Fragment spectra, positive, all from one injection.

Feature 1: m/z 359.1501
130.0652 65 C9H8N+
131.0685 3
170.0601 8 C11H8NO+ loss of C10H11N3O
173.0710 8 C10H9N2O+ loss of C11H10N2O
188.0822 8 C10H10N3O+ loss of C11H9NO
200.0821 9 C11H10N3O+ loss of C10H9NO
228.0770 100 C12H10N3O2+ loss of C9H9N
229.0814 14
230.0927 62 C12H12N3O2+ loss of C9H7N
231.0954 11
359.1508 37 C21H19N4O2+ (precursor)
Result: C21H19N4O2+; most likely C21H18N4O2 as [M+H]+. No structure assigned. Class: Diazanaphthalenes. tR 0.6 min.
Structure candidates for C21H18N4O2 [M+H]+, most likely first: Fumiquinazoline F, CC1N=C(O)C(Cc2c[nH]c3ccccc23)n2c1nc1ccccc1c2=O (30%); CC1C(=O)NC(Cc2c[nH]c3ccccc23)c2nc3ccccc3c(=O)n21 (5%); CC1NC(=O)C(Cn2ccc3ccccc32)n2c1nc1ccccc1c2=O (4%); CN1Cc2nc3ccccc3c(=O)n2C(Cc2c[nH]c3ccccc23)C1=O (in silico) (3%); something else (58%)

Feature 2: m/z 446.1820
119.0857 4
135.0815 3
171.0916 71 C11H11N2+
172.0953 9
177.0444 3
179.0406 2
188.0830 4
199.0866 100 C12H11N2O+
200.0903 18
230.0925 42 C12H12N3O2+ (piece *C1C(=O)NC(C)c2nc3ccccc3c(=O)n21)
231.0961 4
428.1704 2 C24H22N5O3+ loss of H2O
Result: Level 2: Fumiquinazoline a | C24H23N5O4 | [M+H]+ | CC1NC2N(C1=O)c1ccccc1C2(O)CC1C(=O)NC(C)c2nc3ccccc3c(=O)n21. tR 0.7 min.

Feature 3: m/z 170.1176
83.0856 7 C6H11+ loss of C3H5NO2
84.0446 2
89.0710 28
93.0702 4
100.1121 100 C6H14N+ loss of C3H2O2
110.0963 4 C7H12N+ loss of C2H4O2
111.0806 13 C7H11O+ loss of C2H5NO
125.0962 8 C8H13O+ loss of CH3NO
128.1437 4
135.0802 2
152.1069 10 C9H14NO+ loss of H2O
153.0415 2
153.0911 22 C9H13O2+ loss of NH3
170.1177 57 C9H16NO2+ (precursor)
Result: Composition C9H16NO2+; not identified further. tR 0.7 min.

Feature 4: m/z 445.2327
119.0857 6 C9H11+
171.0917 62 C11H11N2+
179.0405 2
188.0818 3
199.0865 100 C12H11N2O+
230.0704 2
230.0925 45
428.1691 12
Result: Composition C24H33N2O6+; not identified further. Another ion of the same compound would help confirm this. tR 0.7 min.

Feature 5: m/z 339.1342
107.0490 33 C7H7O+
121.0648 100 C8H9O+
122.0684 10
136.0619 22
160.0757 48 C10H10NO+ loss of C9H9NO3
177.1022 10 C10H13N2O+ loss of C9H6O3
205.0973 52 C11H13N2O2+ loss of C8H6O2
249.0906 66 C17H13O2+ loss of C2H6N2O2
250.0932 11
266.1170 88 C17H16NO2+ loss of C2H3NO2
267.1224 10
283.1072 10 C16H15N2O3+ loss of C3H4O
294.1120 52 C18H16NO3+ loss of CH3NO
311.1381 10 C18H19N2O3+ loss of CO
Result: C19H19N2O4+; most likely C19H18N2O4 as [M+H]+. No structure assigned. tR 0.7 min.
Structure candidates for C19H18N2O4 [M+H]+, most likely first: COc1ccc(C=C(NC=O)C(=Cc2ccc(O)cc2)NC=O)cc1 (46%); COc1ccc2cc1Oc1ccc(cc1)CC1NC(=O)C(C2)NC1=O (6%); something else (48%)

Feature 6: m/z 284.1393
115.0867 2 C5H11N2O+ loss of C11H7NO
120.0443 3
127.0499 7
129.0551 3
130.0652 100 C9H8N+ indolylmethyl (quinolinium)
131.0685 14
132.0806 6 C9H10N+ (piece *Cc1c[nH]c2ccccc12)
138.0553 2
159.0922 2 C10H11N2+ tryptophan immonium
170.0599 32 C11H8NO+ loss of C5H10N2O
171.0924 2
214.0981 3
284.1388 20 C16H18N3O2+ (precursor)
Result: [M+H]+ of cyclo(L-Trp-L-Pro) (C16H17N3O2); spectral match. O=C1NC(Cc2c[nH]c3ccccc23)C(=O)N2CCCC12. tR 0.7 min.

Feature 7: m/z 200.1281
95.0854 4
119.0854 4
123.0805 100 C8H11O+ loss of C2H7NO2
124.0841 12
128.1434 5
130.0651 6
158.0838 5
159.0765 3
159.0917 15
160.0755 23
173.0707 3
182.1178 17 C10H16NO2+ loss of H2O
183.0552 6
200.1288 18 C10H18NO3+ (precursor)
Result: Composition C10H18NO3+; not identified further. tR 0.7 min.

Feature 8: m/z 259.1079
86.0967 8
113.0348 2
117.0547 7 C5H9O3+ loss of C9H6N2
121.0649 6 C8H9O+ loss of C6H6N2O2
127.0503 27 C5H7N2O2+ loss of C9H8O
170.0602 100 C11H8NO+ loss of C3H7NO2
171.0640 16
207.1021 2
Result: Best ion formula, uncertain: C14H15N2O3+. tR 0.7 min.
Structure candidates for C14H14N2O3 [M+H]+, most likely first: CC(NC(=O)C=Cc1c[nH]c2ccccc12)C(=O)O (in silico) (12%); CC(NC(=O)C=Cc1cc2ccccc2[nH]1)C(=O)O (in silico) (6%); something else (82%)

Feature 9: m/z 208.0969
107.0491 2
119.0493 100 C8H7O+ loss of C3H7NO2
120.0446 57 C7H6NO+ loss of C4H8O2
120.0528 10
120.0809 14 C8H10N+ loss of C3H4O3
121.0841 4
153.0406 19
162.0546 3
162.0667 2
166.0977 4
190.0858 6 C11H12NO2+ loss of H2O
Result: C11H14NO3+; most likely C11H13NO3 as [M+H]+. No structure assigned. tR 0.7 min.

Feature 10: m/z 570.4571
89.0598 100 C4H9O2+
133.0862 71 C6H13O3+
177.1126 25 C8H17O4+
285.2764 6
371.2269 19 C16H35O9+ loss of C13H29N
372.2341 6
386.9669 5
433.8175 6
Result: C29H64NO9+; most likely C29H60O9 as [M+NH4]+. No structure assigned. Class: Organooxygen compounds. tR 0.8 min.
Structure candidates for C29H60O9 [M+NH4]+, most likely first: CCCCCCCCCCCC(C)OCCOCCOCCOCCOCCOCCOCCOCCO (26%); CCCCCCCCCCCCCOCCOCCOCCOCCOCCOCCOCCOCCO (14%); CCCCCCCCCCC(CC)OCCOCCOCCOCCOCCOCCOCCOCCO (in silico) (4%); CCCCCCC(CCCCCC)OCCOCCOCCOCCOCCOCCOCCOCCO (in silico) (3%); something else (53%)

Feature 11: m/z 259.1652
86.0966 3
100.0757 100 C5H10NO+ loss of C7H13NO3
101.0793 7
104.0707 8 C4H10NO2+ loss of C8H13NO2
121.0651 3
127.0503 10 C5H7N2O2+ loss of C7H16O2
128.1071 4
142.0865 8 C7H12NO2+ loss of C5H11NO2
160.0969 17 C7H14NO3+ loss of C5H9NO
170.0597 7
201.0218 4
Result: C12H23N2O4+; most likely C12H22N2O4 as [M+H]+. No structure assigned. tR 0.9 min.

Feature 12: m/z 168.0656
84.0446 2
94.0654 5 C6H8N+ loss of C2H2O3
96.0446 9 C5H6NO+ loss of C3H4O2
98.0601 7 C5H8NO+ loss of C3H2O2
122.0602 5 C7H8NO+ loss of CH2O2
124.1122 8
126.0549 16 C6H8NO2+ loss of C2H2O
127.0502 6
127.0589 2
138.0553 17 C7H8NO2+ loss of CH2O
150.0551 100 C8H8NO2+ loss of H2O
151.0589 13
168.0656 29 C8H10NO3+ (precursor)
Result: Composition C8H10NO3+; not identified further. Possibly formed in the source. tR 1.0 min.

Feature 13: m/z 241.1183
84.0446 4 C4H6NO+ loss of C7H11NO3
86.0966 17 C5H12N+ loss of C6H5NO4
98.0600 21 C5H8NO+ loss of C6H9NO3
109.1006 4
129.0660 9 C5H9N2O2+ loss of C6H8O2
195.1128 75 C10H15N2O2+ loss of CH2O2
196.1160 7
197.1286 36 C10H17N2O2+ loss of CO2
223.1083 100 C11H15N2O3+ loss of H2O
224.1110 24
225.1239 23
231.2426 3
241.1187 9 C11H17N2O4+ (precursor)
Result: C11H17N2O4+; most likely C11H16N2O4 as [M+H]+. No structure assigned. tR 1.3 min.

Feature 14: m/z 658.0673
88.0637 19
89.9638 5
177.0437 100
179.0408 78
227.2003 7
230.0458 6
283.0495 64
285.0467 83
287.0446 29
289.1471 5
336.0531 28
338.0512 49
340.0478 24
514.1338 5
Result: Not annotated. tR 2.4 min.

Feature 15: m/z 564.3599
76.0586 6
87.0442 7 C4H7O2+
89.0597 100 C4H9O2+
112.0502 12
113.9035 5
133.0856 82 C6H13O3+
149.1329 6 C11H17+
177.1124 25 C8H17O4+
281.2918 7
282.2790 27 C18H36NO+
299.3045 7
310.3095 35 C20H40NO+
495.8317 9
Result: Composition C24H54NO13+; not identified further. Class: Organooxygen compounds. tR 3.3 min.

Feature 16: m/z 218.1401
150.0774 100 C6H8N5+ loss of C5H8
151.0806 6
162.0774 10 C7H8N5+ loss of C4H8
218.1394 46 C11H16N5+ (precursor)
Result: C11H16N5+; most likely C11H15N5 as [M+H]+. No structure assigned. tR 3.5 min.
Structure candidates for C11H15N5 [M+H]+, most likely first: 9-methyl-N-(3-methylbut-2-enyl)purin-6-amine, CC(C)=CCNc1ncnc2c1ncn2C (26%); N-methyl-N-(3-methylbut-2-enyl)-7H-purin-6-amine, CC(C)=CCN(C)c1ncnc2nc[nH]c12 (11%); CC(C)=CCNc1ncnc2c1cnn2C (8%); 7-methyl-N-(3-methylbut-2-enyl)purin-6-amine, CC(C)=CCNc1ncnc2ncn(C)c12 (7%); something else (48%)

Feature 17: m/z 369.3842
85.0551 4
108.1309 4
131.9933 5
205.0157 4
324.3255 100 C21H42NO+ loss of C2H7N
325.3297 33
369.3845 52 C23H49N2O+ (precursor)
Result: C23H49N2O+; most likely C23H48N2O as [M+H]+. No structure assigned. tR 3.6 min.
Structure candidates for C23H48N2O [M+H]+, most likely first: Stearamidopropyl dimethylamine, CCCCCCCCCCCCCCCCCC(=O)NCCCN(C)C (42%); N-[3-(dimethylamino)propyl]-16-methylheptadecanamide, CC(C)CCCCCCCCCCCCCCC(=O)NCCCN(C)C (9%); N-[1-(dimethylamino)propan-2-yl]octadecanamide, CCCCCCCCCCCCCCCCCC(=O)NC(C)CN(C)C (5%); something else (44%)

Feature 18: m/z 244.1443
95.0910 3
112.0506 6 C4H6N3O+ loss of C10H12
118.0649 3
123.0800 5 C8H11O+ loss of C6H7N3
226.1339 100 C14H16N3+ loss of H2O
227.1370 23
244.1441 33 C14H18N3O+ (precursor)
Result: Best ion formula, uncertain: C14H18N3O+. tR 3.8 min.

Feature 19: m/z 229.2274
109.9790 4
124.0869 5
148.0868 24
172.0866 8
189.1137 6
212.2007 73 C13H26NO+ loss of NH3
213.2041 18
229.2274 100 C13H29N2O+ (precursor)
Result: C13H29N2O+; most likely C13H28N2O as [M+H]+. No structure assigned. tR 4.0 min.
Structure candidates for C13H28N2O [M+H]+, most likely first: N-(3-aminopropyl)decanamide, CCCCCCCCCC(=O)NCCCN (12%); N-(2-aminoethyl)undecanamide, CCCCCCCCCCC(=O)NCCN (6%); CCCCCCCNC(=O)CCCCCN (in silico) (3%); something else (79%)

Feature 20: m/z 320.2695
94.0650 3
108.0809 13 C7H10N+
112.0757 100 C6H10NO+
113.0791 8
120.0808 10 C8H10N+
152.1427 3
164.1433 21 C11H18N+ loss of C8H16N2O
169.1337 21 C9H17N2O+ loss of C10H17N
182.7792 2
190.1590 91 C13H20N+ loss of C6H14N2O
191.1626 19
209.2008 3
226.8644 3
320.2688 30 C19H34N3O+ (precursor)
Result: Level 4: C19H33N3O | [M+H]+. tR 4.1 min.

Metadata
Source: Homo sapiens
Mass spectrometer: Q Exactive
Clinical group: cystic fibrosis
Extract: methanol, then water/methanol 4:1
Method: HILIC positive DDA Q Exactive
Material: sputum
Aspergillus reads: present
Treatment: tobramycin
Data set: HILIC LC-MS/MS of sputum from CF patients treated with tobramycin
